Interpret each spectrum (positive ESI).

{"spectrum": 1, "precMz": 822.7523, "chargeState": "1+", "mz": [822.7474,820.1131,805.7254,577.5148,551.4995,551.0221,550.4728,549.4836,547.7300,523.4691,521.4542,313.2738,239.2372,237.2214], "intensity": [0.389,0.039,0.047,0.570,0.596,0.053,0.025,1.000,0.031,0.529,0.023,0.026,0.046,0.026], "annotation": ["precursor","","C51H97O6+","C37H69O4+","C35H67O4+","","","C35H65O4+","","C33H63O4+","","","C16H31O+",""]}
Result: [M+NH4]+ of TG 48:1, C51H96O6 (rule-based lipid annotation). Sum composition; the individual chains are not resolved. Observed at 619 s.

{"spectrum": 2, "precMz": 834.7518, "chargeState": "1+", "mz": [834.7488,832.0722,817.7233,591.5309,589.5172,577.5177,575.5020,563.5021,561.4866,551.5027,549.4870,547.4711,537.4863,535.4715,521.4556], "intensity": [1.000,0.019,0.054,0.020,0.153,0.120,0.591,0.782,0.752,0.025,0.507,0.122,0.277,0.449,0.023], "annotation": ["precursor","","C52H97O6+","","C38H69O4+","C37H69O4+","C37H67O4+","C36H67O4+","C36H65O4+","","C35H65O4+","C35H63O4+","C34H65O4+","C34H63O4+",""]}
Result: Lipid: TG 49:2 (C52H96O6, [M+NH4]+). Observed at 620 s.

{"spectrum": 3, "precMz": 848.7669, "chargeState": "1+", "mz": [848.7599,846.0455,831.7377,603.5295,579.0937,578.5305,577.5120,577.0724,575.4973,551.5035,551.0211,549.4818,547.4687,339.2893,313.2737,265.2527,239.2371,237.2218], "intensity": [0.435,0.074,0.227,0.460,0.055,0.040,0.903,0.077,1.000,0.139,0.081,0.969,0.050,0.039,0.044,0.081,0.047,0.059], "annotation": ["","","C53H99O6+","","","","","","","C35H67O4+","","","C35H63O4+","","C19H37O3+","C18H33O+","C16H31O+","C16H29O+"]}
Result: Precursor ion composition C53H102NO6+; no structure assigned. Observed at 622 s.

{"spectrum": 4, "precMz": 860.7674, "chargeState": "1+", "mz": [860.7628,857.9995,853.7228,843.7366,825.7280,615.5303,603.5293,601.5170,589.5170,587.5012,577.5167,575.5012,573.4858,563.5016,561.4858,547.4709,339.2923,263.2365], "intensity": [1.000,0.018,0.015,0.101,0.013,0.013,0.054,0.202,0.408,0.294,0.038,0.523,0.108,0.416,0.478,0.037,0.012,0.016], "annotation": ["precursor","","","","","","","C39H69O4+","C38H69O4+","C38H67O4+","C37H69O4+","C37H67O4+","C37H65O4+","C36H67O4+","C36H65O4+","C35H63O4+","",""]}
Result: triacylglycerol; TG 51:3; C54H98O6; [M+NH4]+. Observed at 622 s.

{"spectrum": 5, "precMz": 886.7831, "chargeState": "1+", "mz": [886.7780,883.9457,869.7542,851.7402,615.5329,613.5167,603.5301,601.5168,599.5002,591.5322,589.5158,587.5010,575.5010,573.4861,339.2899,263.2371], "intensity": [1.000,0.014,0.215,0.031,0.128,0.019,0.050,0.648,0.121,0.045,0.675,0.660,0.034,0.103,0.018,0.025], "annotation": ["precursor","","C56H101O6+","","C40H71O4+","","C39H71O4+","C39H69O4+","C39H67O4+","C38H71O4+","C38H69O4+","C38H67O4+","C37H67O4+","C37H65O4+","",""]}
Result: Level 3: TG 53:4 | C56H100O6 | [M+NH4]+. Observed at 622 s.

{"spectrum": 6, "precMz": 836.7656, "chargeState": "1+", "mz": [836.7648,591.5344,577.5177,565.5172,563.5015,551.5022,549.4863,537.4861,523.4702], "intensity": [0.946,0.082,0.455,0.175,1.000,0.258,0.229,0.431,0.020], "annotation": ["precursor","C38H71O4+","C37H69O4+","C36H69O4+","C36H67O4+","C35H67O4+","C35H65O4+","C34H65O4+",""]}
Result: Lipid: TG 49:1 (C52H98O6, [M+NH4]+). Sum composition; the individual chains are not resolved. Observed at 632 s.

{"spectrum": 7, "precMz": 862.7819, "chargeState": "1+", "mz": [862.7776,860.0074,845.7550,617.5470,603.5324,591.5310,589.5154,577.5157,575.5010,565.5170,563.4993,561.4852,549.4863,547.4697,339.2884,265.2535], "intensity": [0.674,0.050,0.119,0.055,0.479,0.511,0.851,0.744,0.566,0.243,1.000,0.047,0.206,0.027,0.020,0.046], "annotation": ["precursor","","C54H101O6+","C40H73O4+","C39H71O4+","C38H71O4+","C38H69O4+","C37H69O4+","C37H67O4+","C36H69O4+","C36H67O4+","C36H65O4+","C35H65O4+","","","C18H33O+"]}
Result: triacylglycerol; TG 51:2; C54H100O6; [M+NH4]+. Only the total of carbons and double bonds is known. Observed at 632 s.

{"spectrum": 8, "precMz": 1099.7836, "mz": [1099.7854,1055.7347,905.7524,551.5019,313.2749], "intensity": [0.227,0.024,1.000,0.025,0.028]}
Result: Not annotated. Observed at 634 s.

{"spectrum": 9, "precMz": 914.8113, "chargeState": "1+", "mz": [914.8124,897.7904,879.7690,629.5427,627.5311,619.5551,617.5479,615.5324,606.5430,603.5325,601.5152,599.4998,591.5347,589.5226,587.5009,263.2370], "intensity": [1.000,0.082,0.012,0.012,0.007,0.009,0.278,0.344,0.007,0.045,0.269,0.030,0.010,0.011,0.009,0.008], "annotation": ["precursor","C58H105O6+","","","","","C40H73O4+","C40H71O4+","","C39H71O4+","C39H69O4+","C39H67O4+","","","",""]}
Result: [M+NH4]+ of TG 55:4, C58H104O6 (rule-based lipid annotation). Observed at 638 s.

{"spectrum": 10, "precMz": 902.8152, "chargeState": "1+", "mz": [902.8045,899.9172,885.7819,631.5621,629.5463,605.7214,605.5355,605.3282,605.1373,604.9716,604.9294,604.5904,604.5645,603.5270,601.5152,575.5000,339.2888,265.2521], "intensity": [0.406,0.062,0.308,0.070,0.079,0.040,0.158,0.112,0.091,0.044,0.062,0.039,0.090,1.000,0.196,0.108,0.086,0.085], "annotation": ["","","","C41H75O4+","C41H73O4+","","","","","","","","C39H74NO3+","","C39H69O4+","C37H67O4+","C21H39O3+","C18H33O+"]}
Result: Composition C57H108NO6+; not identified further. Likely class: Glycerolipids. Observed at 640 s.

{"spectrum": 11, "precMz": 890.8138, "chargeState": "1+", "mz": [890.8095,887.9566,873.7876,619.5647,617.5491,605.5483,603.5314,593.5455,591.5310,589.6358,589.5181,577.5176,575.5023,563.5022,265.2533], "intensity": [0.672,0.035,0.088,0.111,0.324,0.052,0.755,0.035,1.000,0.022,0.061,0.299,0.122,0.028,0.043], "annotation": ["precursor","","C56H105O6+","C40H75O4+","C40H73O4+","C39H73O4+","C39H71O4+","","C38H71O4+","","C38H69O4+","C37H69O4+","C37H67O4+","","C18H33O+"]}
Result: Lipid: TG 53:2 (C56H104O6, [M+NH4]+). Observed at 643 s.

{"spectrum": 12, "precMz": 864.7979, "chargeState": "1+", "mz": [864.7940,862.0155,847.7701,619.5637,605.5490,593.5457,591.5311,579.5324,577.5163,565.5164,563.5015,551.5014,549.4865], "intensity": [0.863,0.022,0.026,0.027,0.067,0.078,1.000,0.055,0.842,0.729,0.141,0.180,0.086], "annotation": ["precursor","","","","C39H73O4+","","C38H71O4+","C37H71O4+","C37H69O4+","C36H69O4+","C36H67O4+","C35H67O4+","C35H65O4+"]}
Result: Level 3: TG 51:1 | C54H102O6 | [M+NH4]+. Observed at 645 s.

{"spectrum": 13, "precMz": 916.8302, "chargeState": "1+", "mz": [916.8244,913.8846,899.8028,881.7933,645.5789,631.5629,629.5477,619.5629,617.5454,615.5407,603.5304,601.5170,589.5175,339.2897,265.2527], "intensity": [0.802,0.042,0.177,0.021,0.027,0.074,0.038,0.243,1.000,0.051,0.754,0.245,0.100,0.028,0.041], "annotation": ["precursor","","C58H107O6+","","","C41H75O4+","","C40H75O4+","","C40H71O4+","C39H71O4+","C39H69O4+","C38H69O4+","","C18H33O+"]}
Result: Level 3: TG 55:3 | C58H106O6 | [M+NH4]+. Observed at 646 s.

{"spectrum": 14, "precMz": 928.8303, "chargeState": "1+", "mz": [928.8248,925.8481,911.8026,893.7928,655.5640,633.5811,631.5635,629.5472,627.5320,605.5481,603.5319,601.5168,599.5020,577.5168,339.2898,265.2522,263.2374], "intensity": [1.000,0.023,0.223,0.035,0.036,0.018,0.473,0.745,0.073,0.064,0.330,0.498,0.042,0.036,0.027,0.016,0.018], "annotation": ["precursor","","C59H107O6+","C59H105O5+","C43H75O4+","","C41H75O4+","C41H73O4+","C41H71O4+","C39H73O4+","C39H71O4+","C39H69O4+","C39H67O4+","C37H69O4+","","",""]}
Result: triacylglycerol; TG 56:4; C59H106O6; [M+NH4]+. Observed at 646 s.

{"spectrum": 15, "precMz": 808.7749, "chargeState": "1+", "mz": [791.7485,563.5386,551.4873,549.4847,537.5208,535.5053,523.4651,509.4904,184.0729], "intensity": [0.211,0.365,0.032,0.260,0.983,1.000,0.033,0.256,0.022], "annotation": ["C51H99O5+","C37H71O3+","","","C35H69O3+","C35H67O3+","","C33H65O3+",""]}
Result: Ion C51H102NO5+, likely [M+NH4]+ of C51H98O5; structure open. Likely class: Glycerolipids. Observed at 647 s.

{"spectrum": 16, "precMz": 834.7862, "chargeState": "1+", "mz": [834.7863,817.7614,589.5541,577.5114,575.4994,563.5374,561.5228,549.4881,537.5229,535.5071], "intensity": [0.994,0.286,0.096,0.036,0.310,1.000,0.869,0.121,0.669,0.723], "annotation": ["precursor","C53H101O5+","C39H73O3+","","","C37H71O3+","C37H69O3+","C35H65O4+","C35H69O3+","C35H67O3+"]}
Result: Ion C53H104NO5+, likely [M+NH4]+ of C53H100O5; structure open. Likely class: Glycerolipids. Observed at 647 s.

{"spectrum": 17, "precMz": 954.8431, "chargeState": "1+", "mz": [954.8439,937.8187,919.8090,760.5797,681.5797,659.5961,657.5802,655.5637,653.5453,631.5631,629.5486,627.5325,605.5478,603.5295,601.5148,599.5036,339.2869,184.0734], "intensity": [1.000,0.121,0.014,0.083,0.011,0.014,0.050,0.185,0.039,0.107,0.021,0.050,0.042,0.091,0.010,0.023,0.012,0.013], "annotation": ["precursor","C61H109O6+","C61H107O5+","","C45H77O4+","C43H79O4+","C43H77O4+","C43H75O4+","C43H73O4+","C41H75O4+","C41H73O4+","C41H71O4+","C39H73O4+","","C39H69O4+","C39H67O4+","C21H39O3+",""]}
Result: Level 3: TG 58:5 | C61H108O6 | [M+NH4]+. Observed at 649 s.

{"spectrum": 18, "precMz": 860.8032, "chargeState": "1+", "mz": [860.7979,843.7755,675.6294,603.5326,601.5188,589.5546,587.5388,575.5021,563.5385,561.5229,184.0729], "intensity": [1.000,0.241,0.092,0.022,0.130,0.303,0.275,0.142,0.856,0.642,0.018], "annotation": ["precursor","","","","","","C39H71O3+","","C37H71O3+","C37H69O3+",""]}
Result: [M+NH4]+ of C55H102O5. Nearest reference: TG O-52:3; the fit is partial. Belongs to ether triacylglycerol. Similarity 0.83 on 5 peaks. Observed at 650 s.

{"spectrum": 19, "precMz": 878.8138, "chargeState": "1+", "mz": [878.8095,875.9955,861.7869,607.5594,605.5460,603.6125,579.5300,578.5255,577.5151,575.6710,551.5024,549.4871,341.3056,313.2746,267.2691,265.2537,239.2379], "intensity": [0.579,0.054,0.073,0.072,0.989,0.029,0.818,0.037,1.000,0.027,0.199,0.047,0.021,0.021,0.026,0.050,0.035], "annotation": ["precursor","","C55H105O6+","","C39H73O4+","","","","C37H69O4+","","C35H67O4+","C35H65O4+","","","","C18H33O+",""]}
Result: [M+NH4]+ of TG 52:1, C55H104O6 (rule-based lipid annotation). Observed at 650 s.

{"spectrum": 20, "precMz": 702.5385, "chargeState": "1+", "mz": [702.5407,684.5418,561.5203,392.2949,390.2769,364.2610,339.2907,313.2733,311.2595,266.2838], "intensity": [1.000,0.028,0.014,0.024,0.041,0.230,0.573,0.085,0.037,0.023], "annotation": ["precursor","","","C20H43NO4P+","C20H41NO4P+","","C21H39O3+","C19H37O3+","C19H35O3+",""]}
Result: Ion C39H77NO7P+, likely [M+H]+ of C39H76NO7P; structure open. Likely class: Glycerophospholipids. Observed at 652 s.

{"spectrum": 21, "precMz": 728.5547, "chargeState": "1+", "mz": [728.5554,710.5404,587.5419,390.2759,339.2894,292.3011], "intensity": [1.000,0.028,0.015,0.313,0.615,0.017], "annotation": ["precursor","","","C20H41NO4P+","C21H39O3+",""]}
Result: Ion C41H79NO7P+, likely [M+H]+ of C41H78NO7P; structure open. Likely class: Glycerophospholipids. Observed at 653 s.

{"spectrum": 22, "precMz": 956.8583, "chargeState": "1+", "mz": [956.8599,939.8337,874.7827,871.7698,762.5880,685.6111,661.6110,659.5955,657.5807,655.5631,631.5646,629.5468,627.5301,605.5484,603.5367,601.5164,599.5008,573.4827], "intensity": [1.000,0.074,0.020,0.173,0.016,0.013,0.013,0.196,0.206,0.017,0.036,0.081,0.011,0.014,0.020,0.134,0.036,0.011], "annotation": ["precursor","C61H111O6+","C55H104NO6+","C56H103O6+","","C45H81O4+","C43H81O4+","C43H79O4+","C43H77O4+","C43H75O4+","C41H75O4+","C41H73O4+","C41H71O4+","C39H73O4+","C39H71O4+","C39H69O4+","C39H67O4+",""]}
Result: triacylglycerol; TG 58:4; C61H110O6; [M+NH4]+. Observed at 659 s.

{"spectrum": 23, "precMz": 836.8003, "chargeState": "1+", "mz": [836.8028,819.7787,591.5687,577.5162,565.5536,563.5389,551.5028,549.4885,537.5237], "intensity": [0.524,0.169,0.058,0.190,0.132,1.000,0.057,0.031,0.680], "annotation": ["precursor","C53H103O5+","C39H75O3+","","C37H73O3+","C37H71O3+","C35H67O4+","","C35H69O3+"]}
Result: Ion formula probably C53H106NO5+. Observed at 660 s.

{"spectrum": 24, "precMz": 918.8434, "chargeState": "1+", "mz": [918.8444,901.8199,647.5957,645.5798,631.5673,621.5814,619.5652,617.5491,605.5479,603.5342,591.5343,575.5040], "intensity": [1.000,0.020,0.027,0.033,0.022,0.028,0.573,0.103,0.091,0.306,0.028,0.031], "annotation": ["precursor","","C42H79O4+","C42H77O4+","","C40H77O4+","C40H75O4+","C40H73O4+","C39H73O4+","C39H71O4+","C38H71O4+","C37H67O4+"]}
Result: triacylglycerol; TG 55:2; C58H108O6; [M+NH4]+. Observed at 662 s.

{"spectrum": 25, "precMz": 862.8177, "chargeState": "1+", "mz": [862.8147,845.7928,617.5867,603.5333,591.5685,589.5534,577.5173,575.5012,565.5532,563.5380,561.5222,547.4717], "intensity": [0.832,0.156,0.027,0.095,0.245,0.463,0.105,0.065,0.208,1.000,0.032,0.021], "annotation": ["precursor","","","","C39H75O3+","C39H73O3+","C37H69O4+","","","C37H71O3+","C37H69O3+",""]}
Result: C55H104O5, [M+NH4]+: TG O-52:2 or an isomer (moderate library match). (ether triacylglycerol). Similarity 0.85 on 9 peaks. Observed at 663 s.

{"spectrum": 26, "precMz": 888.8336, "chargeState": "1+", "mz": [871.8083,703.6578,643.5977,617.5822,615.5671,603.5313,601.5142,591.5663,589.5525,587.5360,575.5023,573.4828,563.5419], "intensity": [0.203,0.067,0.020,0.284,0.050,0.158,0.077,0.588,1.000,0.029,0.028,0.045,0.021], "annotation": ["C57H107O5+","C46H87O4+","","C41H77O3+","C41H75O3+","C39H71O4+","","","C39H73O3+","","","",""]}
Result: Ion formula probably C57H110NO5+. Observed at 664 s.

{"spectrum": 27, "precMz": 880.8289, "chargeState": "1+", "mz": [880.8259,607.5640,593.5480,579.5322,551.5026], "intensity": [0.839,0.707,0.041,1.000,0.026], "annotation": ["precursor","C39H75O4+","C38H73O4+","C37H71O4+",""]}
Result: Lipid: TG 52:0 (C55H106O6, [M+NH4]+). Observed at 666 s.

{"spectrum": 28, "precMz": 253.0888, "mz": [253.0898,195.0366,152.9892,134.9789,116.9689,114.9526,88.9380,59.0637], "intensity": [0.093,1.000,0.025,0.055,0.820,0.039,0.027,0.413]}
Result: Not annotated. Observed at 668 s.

{"spectrum": 29, "precMz": 730.5711, "chargeState": "1+", "mz": [730.5721,712.5652,392.2919,339.2897,294.3154], "intensity": [1.000,0.036,0.377,0.819,0.031], "annotation": ["precursor","C41H79NO6P+","","C21H39O3+",""]}
Result: Composition C41H81NO7P+; not identified further. Likely class: Glycerophospholipids. Observed at 668 s.

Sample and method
Organism: Mus musculus
Treatment: control diet
Method: QTOF positive mode
Material: sciatic nerve
Strain: BTBR
Time: 36 weeks of age
Genotype: ob/+ heterozygote
Project: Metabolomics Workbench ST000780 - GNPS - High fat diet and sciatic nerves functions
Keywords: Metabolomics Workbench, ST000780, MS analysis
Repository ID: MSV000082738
